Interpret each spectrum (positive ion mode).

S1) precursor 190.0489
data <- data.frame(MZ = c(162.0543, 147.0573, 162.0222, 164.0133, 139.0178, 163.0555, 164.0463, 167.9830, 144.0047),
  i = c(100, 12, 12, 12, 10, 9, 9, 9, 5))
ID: Ion C10H8NO3+, likely [M+H]+ of C10H7NO3; structure open. Confidence 0.96. RT = 1.5 min.
Candidates for C10H7NO3 [M+H]+, with the chance of each: Kynurenic acid, O=C(O)c1cc(=O)c2ccccc2[nH]1: 0.49; (8-hydroxyquinolin-2-yl) formate, O=COc1ccc2cccc(O)c2n1: 0.06; 8-hydroxy-2-methylquinoline-5,6-dione, Cc1ccc2c(n1)C(O)=CC(=O)C2=O: 0.05; none of these: 0.40
Peak assignments: 162.0543 = C9H8NO2+ loss of CO

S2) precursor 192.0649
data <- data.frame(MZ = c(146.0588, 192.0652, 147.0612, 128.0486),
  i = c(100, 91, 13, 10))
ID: Ion C10H10NO3+, likely [M+H]+ of C10H9NO3; structure open. Confidence 0.99. RT = 2.3 min.
Candidates for C10H9NO3 [M+H]+, with the chance of each: (2-oxo-2,3-dihydro-1H-indol-3-yl)acetic acid, O=C(O)CC1C(O)=Nc2ccccc21: 0.22; 3-oxo-2,4-dihydro-1H-quinoline-2-carboxylic acid, O=C(O)C1Nc2ccccc2CC1=O: 0.06; 2-oxo-1,2,3,4-tetrahydroquinoline-4-carboxylic acid, O=C(O)C1CC(O)=Nc2ccccc21: 0.03; 5-hydroxyindole-3-acetic acid, O=C(O)Cc1c[nH]c2ccc(O)cc12: 0.03; none of these: 0.66
Peak assignments: 192.0652 = C10H10NO3+ precursor; 146.0588 = C9H8NO+ loss of CH2O2; 128.0486 = C9H6N+ loss of CH2O2 + H2O

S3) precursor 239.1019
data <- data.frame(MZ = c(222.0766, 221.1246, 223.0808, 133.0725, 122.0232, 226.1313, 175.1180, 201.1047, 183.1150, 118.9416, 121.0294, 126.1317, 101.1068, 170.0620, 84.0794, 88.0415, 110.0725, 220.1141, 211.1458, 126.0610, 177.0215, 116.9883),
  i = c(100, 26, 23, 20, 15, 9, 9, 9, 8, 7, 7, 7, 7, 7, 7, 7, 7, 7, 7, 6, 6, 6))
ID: Composition C11H15N2O4+; not identified further. Confidence 0.92. RT = 2.3 min.
Peak assignments: 222.0766 = C11H12NO4+ loss of NH3; 122.0232 = C6H4NO2+ loss of C5H11NO2; 84.0794 = C5H10N+ loss of C6H5NO4

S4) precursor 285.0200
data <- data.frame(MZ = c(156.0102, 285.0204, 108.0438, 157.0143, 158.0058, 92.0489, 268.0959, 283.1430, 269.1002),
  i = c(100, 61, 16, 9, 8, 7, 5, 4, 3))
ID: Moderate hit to Sulfachloropyridazine, c1cc(NS(=O)(=O)c2ccc(N)cc2)nnc1Cl; C10H9ClN4O2S as [M+H]+. The formula is firmer than the structure. The spectrum does not separate it from Sulfaclozine (Nc1ccc(S(=O)(=O)Nc2cncc(Cl)n2)cc1). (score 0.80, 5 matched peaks). RT = 2.5 min.
Peak assignments: 285.0204 = C10H10ClN4O2S+ precursor; 156.0102 = C6H6NO2S+ loss of C4H4ClN3; 108.0438 = C6H6NO+ loss of C4H4ClN3OS; 92.0489 = C6H6N+ loss of C4H4ClN3O2S

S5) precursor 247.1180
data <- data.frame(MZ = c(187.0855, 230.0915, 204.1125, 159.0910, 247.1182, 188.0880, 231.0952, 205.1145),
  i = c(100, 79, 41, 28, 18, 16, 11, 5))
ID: Ion C12H15N4O2+, likely [M+H]+ of C12H14N4O2; structure open. Confidence 0.98. RT = 2.6 min.
Peak assignments: 247.1182 = C12H15N4O2+ precursor; 230.0915 = C12H12N3O2+ loss of NH3; 204.1125 = C11H14N3O+ loss of HNCO; 187.0855 = C11H11N2O+ loss of CH4N2O; 159.0910 = C10H11N2+ loss of C2H4N2O2

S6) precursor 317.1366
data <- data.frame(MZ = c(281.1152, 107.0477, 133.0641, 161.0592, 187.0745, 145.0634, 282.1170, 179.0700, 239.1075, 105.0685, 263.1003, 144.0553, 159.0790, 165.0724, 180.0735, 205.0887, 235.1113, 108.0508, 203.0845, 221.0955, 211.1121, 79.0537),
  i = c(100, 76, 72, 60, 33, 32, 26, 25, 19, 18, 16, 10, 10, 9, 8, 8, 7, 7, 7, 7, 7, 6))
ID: Ion C18H21O5+, likely [M+H]+ of C18H20O5; structure open. Confidence 0.95. RT = 2.7 min.
Peak assignments: 281.1152 = C18H17O3+ loss of 2 H2O; 239.1075 = C16H15O2+ loss of C2H6O3; 235.1113 = C17H15O+ loss of CH6O4; 221.0955 = C16H13O+ loss of C2H8O4; 211.1121 = C15H15O+ loss of C3H6O4; 203.0845 = C16H11+ loss of C2H10O5; 187.0745 = C12H11O2+ loss of C6H10O3; 179.0700 = C10H11O3+ loss of C8H10O2; 161.0592 = C10H9O2+ loss of C8H12O3; 159.0790 = C11H11O+ loss of C7H10O4; 145.0634 = C10H9O+ loss of C8H12O4; 133.0641 = C9H9O+ loss of C9H12O4; 107.0477 = C7H7O+; 105.0685 = C8H9+; 79.0537 = C6H7+

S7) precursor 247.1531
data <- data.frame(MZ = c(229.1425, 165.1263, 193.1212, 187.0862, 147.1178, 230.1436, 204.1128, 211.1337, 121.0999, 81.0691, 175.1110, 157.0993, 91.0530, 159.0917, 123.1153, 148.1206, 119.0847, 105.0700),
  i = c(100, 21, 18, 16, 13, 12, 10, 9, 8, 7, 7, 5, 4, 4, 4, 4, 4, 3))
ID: Ion C12H23O5+, likely [M+H]+ of C12H22O5; structure open. Confidence 0.95. RT = 2.7 min.
Candidates for C12H22O5 [M+H]+, with the chance of each: 3-hydroxydodecanedioic acid, O=C(O)CCCCCCCCC(O)CC(=O)O: 0.30; 6-hydroxydodecanedioic acid, O=C(O)CCCCCC(O)CCCCC(=O)O: 0.05; 5-hydroxydodecanedioic acid, O=C(O)CCCCCCC(O)CCCC(=O)O: 0.05; 4-hydroxydodecanedioic acid, O=C(O)CCCCCCCC(O)CCC(=O)O (in silico): 0.05; none of these: 0.55
Peak assignments: 229.1425 = C12H21O4+ loss of H2O; 193.1212 = C12H17O2+ loss of 3 H2O; 175.1110 = C12H15O+ loss of H8O4; 165.1263 = C11H17O+ loss of CH6O4; 123.1153 = C9H15+ loss of C3H8O5; 121.0999 = C9H13+ loss of C3H10O5; 91.0530 = C7H7+ loss of C5H16O5; 81.0691 = C6H9+ loss of C6H14O5

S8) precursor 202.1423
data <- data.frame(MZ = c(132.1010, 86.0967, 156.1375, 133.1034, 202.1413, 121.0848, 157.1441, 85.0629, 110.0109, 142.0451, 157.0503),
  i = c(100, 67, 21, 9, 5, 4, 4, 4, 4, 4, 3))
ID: Ion C10H20NO3+, likely [M+H]+ of C10H19NO3; structure open. Class: Carboxylic acids and derivatives. Confidence 0.96. RT = 2.8 min.
Peak assignments: 202.1413 = C10H20NO3+ precursor; 156.1375 = C9H18NO+ loss of CH2O2; 132.1010 = C6H14NO2+ loss of C4H6O; 121.0848 = C5H13O3+ loss of C5H7N; 86.0967 = C5H12N+ loss of C5H8O3

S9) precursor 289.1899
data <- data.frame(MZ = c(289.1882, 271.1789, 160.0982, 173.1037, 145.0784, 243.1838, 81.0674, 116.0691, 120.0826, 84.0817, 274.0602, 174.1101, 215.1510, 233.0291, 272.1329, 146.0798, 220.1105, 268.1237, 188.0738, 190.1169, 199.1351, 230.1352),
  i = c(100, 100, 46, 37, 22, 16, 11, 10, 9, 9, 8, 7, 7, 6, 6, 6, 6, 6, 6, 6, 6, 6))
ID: Ion C17H25N2O2+, likely [M+H]+ of C17H24N2O2; structure open. Confidence 0.94. RT = 2.8 min.
Peak assignments: 289.1882 = C17H25N2O2+ precursor; 271.1789 = C17H23N2O+ loss of H2O; 243.1838 = C16H23N2+ loss of CH2O2; 160.0982 = C10H12N2+•

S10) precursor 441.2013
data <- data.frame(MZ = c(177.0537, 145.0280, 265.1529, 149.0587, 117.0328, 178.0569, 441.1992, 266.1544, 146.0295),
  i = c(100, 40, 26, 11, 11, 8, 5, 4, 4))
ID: Level 3: C24H28N2O6 | [M+H]+ | Diferuloyl putrescine or isomer | COc1cc(C=CC(=O)NCCCCNC(=O)C=Cc2ccc(O)c(OC)c2)ccc1O. RT = 2.9 min.
Peak assignments: 441.1992 = C24H29N2O6+ precursor; 265.1529 = C14H21N2O3+ loss of C10H8O3; 177.0537 = C10H9O3+; 149.0587 = C9H9O2+; 145.0280 = C9H5O2+; 117.0328 = C8H5O+

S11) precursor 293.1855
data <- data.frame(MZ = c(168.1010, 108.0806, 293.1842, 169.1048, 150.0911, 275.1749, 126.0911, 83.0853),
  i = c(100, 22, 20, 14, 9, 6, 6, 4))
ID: Composition C16H25N2O3+; not identified further. Confidence 0.98. RT = 2.9 min.
Peak assignments: 293.1842 = C16H25N2O3+ precursor; 275.1749 = C16H23N2O2+ loss of H2O; 168.1010 = C9H14NO2+ loss of C7H11NO; 150.0911 = C9H12NO+ loss of C7H13NO2; 126.0911 = C7H12NO+ loss of C9H13NO2; 108.0806 = C7H10N+ loss of C9H15NO3; 83.0853 = C6H11+

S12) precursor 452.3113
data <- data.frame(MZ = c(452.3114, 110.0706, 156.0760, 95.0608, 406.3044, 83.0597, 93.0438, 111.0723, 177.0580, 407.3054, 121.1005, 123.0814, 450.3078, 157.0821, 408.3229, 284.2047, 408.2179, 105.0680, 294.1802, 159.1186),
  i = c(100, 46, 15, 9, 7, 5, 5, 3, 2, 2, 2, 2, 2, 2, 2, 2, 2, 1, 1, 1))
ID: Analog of FA 18:2 amide of histidine; mass difference +34.0055, +H2O2. (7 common, 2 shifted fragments) So [M+H]+ of C24H41N3O5. The link is tentative. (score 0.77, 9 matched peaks). RT = 2.9 min.
Peak assignments: 406.3044 = C23H40N3O3+ loss of CH2O2; 156.0760 = C6H10N3O2+; 110.0706 = C5H8N3+; 95.0608 = C5H7N2+; 93.0438 = C5H5N2+; 83.0597 = C4H7N2+

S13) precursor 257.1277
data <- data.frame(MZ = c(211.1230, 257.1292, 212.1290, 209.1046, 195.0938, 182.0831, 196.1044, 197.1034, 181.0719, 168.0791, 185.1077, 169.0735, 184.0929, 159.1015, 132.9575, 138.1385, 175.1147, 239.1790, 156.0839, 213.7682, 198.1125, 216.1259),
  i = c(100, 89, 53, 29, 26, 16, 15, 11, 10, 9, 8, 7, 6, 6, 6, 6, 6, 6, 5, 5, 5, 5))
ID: Composition C15H17N2O2+; not identified further. Confidence 0.99. RT = 3.0 min.
Peak assignments: 257.1292 = C15H17N2O2+ precursor; 212.1290 = C14H16N2+•; 211.1230 = C14H15N2+ loss of CH2O2; 185.1077 = C12H13N2+ loss of C3H4O2; 182.0831 = C12H10N2+•; 168.0791 = C12H10N+ loss of C3H7NO2

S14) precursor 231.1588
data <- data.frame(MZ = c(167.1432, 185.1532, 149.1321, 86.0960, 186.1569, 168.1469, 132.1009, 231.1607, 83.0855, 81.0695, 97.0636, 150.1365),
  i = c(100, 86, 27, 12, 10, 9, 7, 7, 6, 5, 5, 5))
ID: Formula C12H22O4 ([M+H]+), rings plus double bonds: 2. No structure assigned. RT = 3.2 min.
Peak assignments: 231.1607 = C12H23O4+ precursor; 185.1532 = C11H21O2+ loss of CH2O2; 167.1432 = C11H19O+ loss of CH2O2 + H2O; 149.1321 = C11H17+ loss of CH6O4; 97.0636 = C6H9O+ loss of C6H14O3; 83.0855 = C6H11+ loss of C6H12O4; 81.0695 = C6H9+ loss of C6H14O4

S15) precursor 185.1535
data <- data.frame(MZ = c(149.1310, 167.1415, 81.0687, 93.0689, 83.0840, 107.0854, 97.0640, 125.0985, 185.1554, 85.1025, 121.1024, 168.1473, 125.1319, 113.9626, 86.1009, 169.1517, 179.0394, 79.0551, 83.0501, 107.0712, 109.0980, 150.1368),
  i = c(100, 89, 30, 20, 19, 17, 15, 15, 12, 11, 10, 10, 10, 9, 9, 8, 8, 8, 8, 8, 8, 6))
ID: [M+H]+ of C11H20O2: delta-Undecalactone, CCCCCCC1CCCC(=O)O1, or an isomer much like it. Confidence 0.93. RT = 3.2 min.
Candidates for C11H20O2 [M+H]+, with the chance of each: delta-Undecalactone, CCCCCCC1CCCC(=O)O1: 0.40; CCCCCCC1(C)CCC(=O)O1: 0.04; none of these: 0.56
Peak assignments: 167.1415 = C11H19O+ loss of H2O; 149.1310 = C11H17+ loss of 2 H2O; 125.1319 = C9H17+ loss of C2H4O2; 107.0854 = C8H11+ loss of C3H10O2; 97.0640 = C6H9O+ loss of C5H12O; 93.0689 = C7H9+ loss of C4H12O2; 81.0687 = C6H9+ loss of C5H12O2

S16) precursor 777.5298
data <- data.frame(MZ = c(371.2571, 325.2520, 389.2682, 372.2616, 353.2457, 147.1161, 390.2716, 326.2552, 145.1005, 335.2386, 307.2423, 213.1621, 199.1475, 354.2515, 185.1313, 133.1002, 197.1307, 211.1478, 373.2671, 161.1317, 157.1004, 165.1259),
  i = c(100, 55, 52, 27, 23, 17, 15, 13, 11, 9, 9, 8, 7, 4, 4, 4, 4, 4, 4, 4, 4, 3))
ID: Composition C48H73O8+; not identified further. Confidence 1.00. RT = 3.9 min.
Peak assignments: 389.2682 = C24H37O4+; 371.2571 = C24H35O3+; 353.2457 = C24H33O2+; 325.2520 = C23H33O+; 307.2423 = C23H31+; 213.1621 = C16H21+; 199.1475 = C15H19+; 197.1307 = C15H17+; 185.1313 = C14H17+; 147.1161 = C11H15+; 145.1005 = C11H13+; 133.1002 = C10H13+

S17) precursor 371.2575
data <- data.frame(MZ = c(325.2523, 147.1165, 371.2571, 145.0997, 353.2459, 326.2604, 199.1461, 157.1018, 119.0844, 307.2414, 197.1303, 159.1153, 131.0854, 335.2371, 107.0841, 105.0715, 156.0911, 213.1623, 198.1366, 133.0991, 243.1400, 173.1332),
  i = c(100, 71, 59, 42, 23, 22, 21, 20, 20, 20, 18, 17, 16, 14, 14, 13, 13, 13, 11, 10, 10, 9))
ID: Composition C24H35O3+; not identified further. Class: Steroids and steroid derivatives. Confidence 1.00. RT = 3.9 min.
Peak assignments: 371.2571 = C24H35O3+ precursor; 353.2459 = C24H33O2+ loss of H2O; 335.2371 = C24H31O+ loss of 2 H2O; 326.2604 = C23H34O+•; 325.2523 = C23H33O+ loss of CH2O2; 307.2414 = C23H31+ loss of CH2O2 + H2O; 213.1623 = C16H21+ loss of C8H14O3; 199.1461 = C15H19+ loss of C9H16O3; 159.1153 = C12H15+; 157.1018 = C12H13+; 147.1165 = C11H15+; 145.0997 = C11H13+; 131.0854 = C10H11+; 119.0844 = C9H11+; 107.0841 = C8H11+

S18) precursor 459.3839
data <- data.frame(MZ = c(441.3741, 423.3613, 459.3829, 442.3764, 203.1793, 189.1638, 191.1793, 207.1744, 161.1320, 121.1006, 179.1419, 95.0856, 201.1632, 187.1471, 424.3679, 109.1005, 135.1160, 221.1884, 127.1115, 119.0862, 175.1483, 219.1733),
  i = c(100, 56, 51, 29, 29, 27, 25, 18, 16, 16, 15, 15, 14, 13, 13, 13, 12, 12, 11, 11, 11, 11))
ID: Composition C30H51O3+; not identified further. Confidence 1.00. RT = 4.0 min.
Peak assignments: 459.3829 = C30H51O3+ precursor; 441.3741 = C30H49O2+ loss of H2O; 424.3679 = C30H48O+•; 423.3613 = C30H47O+ loss of 2 H2O; 221.1884 = C15H25O+; 219.1733 = C15H23O+; 207.1744 = C14H23O+; 203.1793 = C15H23+; 201.1632 = C15H21+; 191.1793 = C14H23+; 189.1638 = C14H21+; 187.1471 = C14H19+; 179.1419 = C12H19O+; 175.1483 = C13H19+; 161.1320 = C12H17+; 135.1160 = C10H15+; 127.1115 = C8H15O+; 121.1006 = C9H13+; 119.0862 = C9H11+; 109.1005 = C8H13+; 95.0856 = C7H11+

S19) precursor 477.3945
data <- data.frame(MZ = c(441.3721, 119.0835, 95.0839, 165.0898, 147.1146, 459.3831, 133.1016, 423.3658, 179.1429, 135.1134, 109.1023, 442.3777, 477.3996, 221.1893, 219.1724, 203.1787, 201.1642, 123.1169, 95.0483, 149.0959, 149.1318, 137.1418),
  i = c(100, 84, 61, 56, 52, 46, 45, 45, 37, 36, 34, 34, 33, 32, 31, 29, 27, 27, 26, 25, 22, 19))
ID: Composition C30H53O4+; not identified further. Confidence 1.00. RT = 4.0 min.
Peak assignments: 459.3831 = C30H51O3+ loss of H2O; 441.3721 = C30H49O2+ loss of 2 H2O; 221.1893 = C15H25O+; 219.1724 = C15H23O+; 203.1787 = C15H23+; 201.1642 = C15H21+; 179.1429 = C12H19O+; 165.0898 = C10H13O2+; 149.1318 = C11H17+; 149.0959 = C10H13O+; 133.1016 = C10H13+; 123.1169 = C9H15+; 95.0483 = C6H7O+

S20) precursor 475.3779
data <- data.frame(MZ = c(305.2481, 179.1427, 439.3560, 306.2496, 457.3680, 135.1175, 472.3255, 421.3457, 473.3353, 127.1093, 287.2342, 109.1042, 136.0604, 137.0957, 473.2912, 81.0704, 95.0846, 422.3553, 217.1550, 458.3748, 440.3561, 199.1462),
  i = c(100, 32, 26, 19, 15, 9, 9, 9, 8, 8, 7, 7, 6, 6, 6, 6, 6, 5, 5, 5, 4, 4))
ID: Composition C30H51O4+; not identified further. Confidence 0.98. RT = 4.1 min.
Peak assignments: 457.3680 = C30H49O3+ loss of H2O; 439.3560 = C30H47O2+ loss of 2 H2O; 421.3457 = C30H45O+ loss of 3 H2O; 305.2481 = C20H33O2+ loss of C10H18O2; 287.2342 = C20H31O+ loss of C10H20O3; 199.1462 = C15H19+; 179.1427 = C12H19O+; 137.0957 = C9H13O+; 135.1175 = C10H15+; 95.0846 = C7H11+; 81.0704 = C6H9+

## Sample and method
Organism or sample type: Homo sapiens
MS platform: maXis
Clinical group: healthy
Material: feces
Extract: methanol-water (1:1)
Method: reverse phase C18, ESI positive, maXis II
Project: twin study
Tags: fecal, NAFLD, twins
